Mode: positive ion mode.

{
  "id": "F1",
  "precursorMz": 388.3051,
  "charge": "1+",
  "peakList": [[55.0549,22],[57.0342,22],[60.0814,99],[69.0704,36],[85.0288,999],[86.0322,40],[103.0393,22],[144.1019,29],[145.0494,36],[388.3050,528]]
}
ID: Fragment formulas: 85.0288 C4H5O2+, 60.0814 C3H10N+. Lipid: CAR 14:0;O (C21H41NO5, [M+H]+). The places of the oxygens and of any double bond are not determined. Retention time: 2.7 min.

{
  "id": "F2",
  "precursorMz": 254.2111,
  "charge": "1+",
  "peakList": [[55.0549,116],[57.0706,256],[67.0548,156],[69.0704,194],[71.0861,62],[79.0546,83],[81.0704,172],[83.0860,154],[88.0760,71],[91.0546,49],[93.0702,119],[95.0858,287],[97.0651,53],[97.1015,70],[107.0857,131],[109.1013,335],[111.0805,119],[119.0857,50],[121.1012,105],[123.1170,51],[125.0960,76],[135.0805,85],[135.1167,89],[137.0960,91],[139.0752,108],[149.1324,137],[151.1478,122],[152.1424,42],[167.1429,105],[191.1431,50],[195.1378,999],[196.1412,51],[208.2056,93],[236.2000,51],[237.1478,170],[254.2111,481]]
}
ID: Ion formula C15H28NO2+; adduct and structure open. Retention time: 2.7 min.

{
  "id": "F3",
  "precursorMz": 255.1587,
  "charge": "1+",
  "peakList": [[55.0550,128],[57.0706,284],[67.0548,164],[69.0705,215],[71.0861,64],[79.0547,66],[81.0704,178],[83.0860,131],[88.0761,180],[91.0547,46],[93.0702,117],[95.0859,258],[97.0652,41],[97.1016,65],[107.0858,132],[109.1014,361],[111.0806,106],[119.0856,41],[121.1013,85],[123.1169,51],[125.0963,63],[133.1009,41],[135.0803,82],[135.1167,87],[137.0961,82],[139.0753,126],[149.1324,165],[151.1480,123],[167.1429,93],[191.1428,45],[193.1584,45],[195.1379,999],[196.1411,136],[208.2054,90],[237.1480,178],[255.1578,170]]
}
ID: Fragment formulas: 195.1379 C12H19O2+, 109.1014 C8H13+. Ion formula C14H23O4+; adduct and structure open. Retention time: 2.7 min.

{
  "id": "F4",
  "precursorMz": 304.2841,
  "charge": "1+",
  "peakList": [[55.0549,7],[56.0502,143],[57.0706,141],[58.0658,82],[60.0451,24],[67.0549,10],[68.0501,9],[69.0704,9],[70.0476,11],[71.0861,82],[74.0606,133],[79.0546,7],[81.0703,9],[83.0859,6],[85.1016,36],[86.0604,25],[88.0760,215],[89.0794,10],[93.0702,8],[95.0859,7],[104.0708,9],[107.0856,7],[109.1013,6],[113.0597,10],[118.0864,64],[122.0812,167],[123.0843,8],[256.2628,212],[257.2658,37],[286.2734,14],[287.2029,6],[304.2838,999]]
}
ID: Fragments: 256.2628 C16H34NO+, 122.0812 C4H12NO3+, 88.0760 C4H10NO+, 56.0502 C3H6N+. Ion formula C17H38NO3+; adduct and structure open. Likely class: Organonitrogen compounds. Retention time: 2.7 min.

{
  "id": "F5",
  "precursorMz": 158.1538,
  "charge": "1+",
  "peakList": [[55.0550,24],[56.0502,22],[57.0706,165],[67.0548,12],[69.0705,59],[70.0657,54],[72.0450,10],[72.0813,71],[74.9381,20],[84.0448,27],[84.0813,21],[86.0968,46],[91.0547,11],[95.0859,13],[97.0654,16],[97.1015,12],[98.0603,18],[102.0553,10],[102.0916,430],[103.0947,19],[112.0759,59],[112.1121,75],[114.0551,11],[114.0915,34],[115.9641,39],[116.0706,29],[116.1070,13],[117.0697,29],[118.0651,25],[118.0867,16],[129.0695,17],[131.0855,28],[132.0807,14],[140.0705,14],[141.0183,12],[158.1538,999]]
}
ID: Main product ions: 112.1121 C7H14N+, 102.0916 C5H12NO+, 57.0706 C4H9+. Likely formula C9H19NO ([M+H]+, ion C9H20NO+). Retention time: 2.7 min.
Structure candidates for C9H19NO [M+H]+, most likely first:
N,N-dibutylformamide, CCCCN(C=O)CCCC (12%)
N-(2-methylpropyl)pentanamide, CCCCC(=O)NCC(C)C (4%)
none of these (84%)

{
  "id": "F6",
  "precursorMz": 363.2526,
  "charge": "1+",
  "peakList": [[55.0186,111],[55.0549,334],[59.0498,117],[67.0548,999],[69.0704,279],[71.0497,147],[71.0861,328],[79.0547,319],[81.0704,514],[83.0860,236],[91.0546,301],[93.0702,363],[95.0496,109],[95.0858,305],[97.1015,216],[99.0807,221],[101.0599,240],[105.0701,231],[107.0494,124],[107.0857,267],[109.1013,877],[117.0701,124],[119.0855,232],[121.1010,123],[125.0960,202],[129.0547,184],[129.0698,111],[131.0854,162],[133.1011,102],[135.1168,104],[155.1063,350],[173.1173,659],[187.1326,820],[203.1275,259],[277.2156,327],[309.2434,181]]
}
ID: Fragment formulas: 109.1013 C8H13+, 67.0548 C5H7+. Ion formula C22H35O4+; adduct and structure open. Retention time: 2.8 min.

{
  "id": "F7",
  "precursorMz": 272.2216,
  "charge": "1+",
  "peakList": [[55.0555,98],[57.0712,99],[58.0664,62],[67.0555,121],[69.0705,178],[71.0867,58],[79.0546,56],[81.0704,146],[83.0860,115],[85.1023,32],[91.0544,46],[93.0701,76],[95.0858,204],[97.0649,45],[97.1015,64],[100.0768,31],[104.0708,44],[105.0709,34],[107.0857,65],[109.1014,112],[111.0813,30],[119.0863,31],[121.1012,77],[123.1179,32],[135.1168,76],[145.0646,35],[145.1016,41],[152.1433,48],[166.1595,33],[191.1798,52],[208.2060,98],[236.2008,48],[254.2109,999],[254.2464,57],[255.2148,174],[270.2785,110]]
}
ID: Fragments: 254.2109 C15H28NO2+, 109.1014 C8H13+, 95.0858 C7H11+, 83.0860 C6H11+, 81.0704 C6H9+, 69.0705 C5H9+. Likely formula C15H29NO3 ([M+H]+, ion C15H30NO3+). Retention time: 2.7 min.
Structure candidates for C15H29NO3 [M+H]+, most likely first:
15-amino-15-oxopentadecanoic acid, NC(=O)CCCCCCCCCCCCCC(=O)O (in silico) (16%)
none of these (84%)

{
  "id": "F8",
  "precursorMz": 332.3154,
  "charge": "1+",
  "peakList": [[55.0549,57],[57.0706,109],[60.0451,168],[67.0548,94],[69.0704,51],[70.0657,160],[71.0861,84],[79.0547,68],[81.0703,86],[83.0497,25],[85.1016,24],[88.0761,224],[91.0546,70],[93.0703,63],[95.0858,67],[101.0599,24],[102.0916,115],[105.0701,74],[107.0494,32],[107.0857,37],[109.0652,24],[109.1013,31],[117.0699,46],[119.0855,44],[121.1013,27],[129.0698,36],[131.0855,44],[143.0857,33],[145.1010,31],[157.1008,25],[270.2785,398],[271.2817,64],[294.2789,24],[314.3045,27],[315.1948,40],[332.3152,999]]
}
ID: Fragments: 270.2785 C17H36NO+, 81.0703 C6H9+, 67.0548 C5H7+, 57.0706 C4H9+. Ion formula probably C19H42NO3+. Retention time: 2.8 min.

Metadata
Source: Mus musculus
Acquired on: Q Exactive Plus
Preparation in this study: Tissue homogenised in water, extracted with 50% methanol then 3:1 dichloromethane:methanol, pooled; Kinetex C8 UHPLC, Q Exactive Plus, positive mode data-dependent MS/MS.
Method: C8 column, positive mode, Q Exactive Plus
Material: oesophagus
Strain: C3H/HeJ
Health: acute Chagas disease
Time: 17 days after infection
Treatment: infected, carnitine
Project: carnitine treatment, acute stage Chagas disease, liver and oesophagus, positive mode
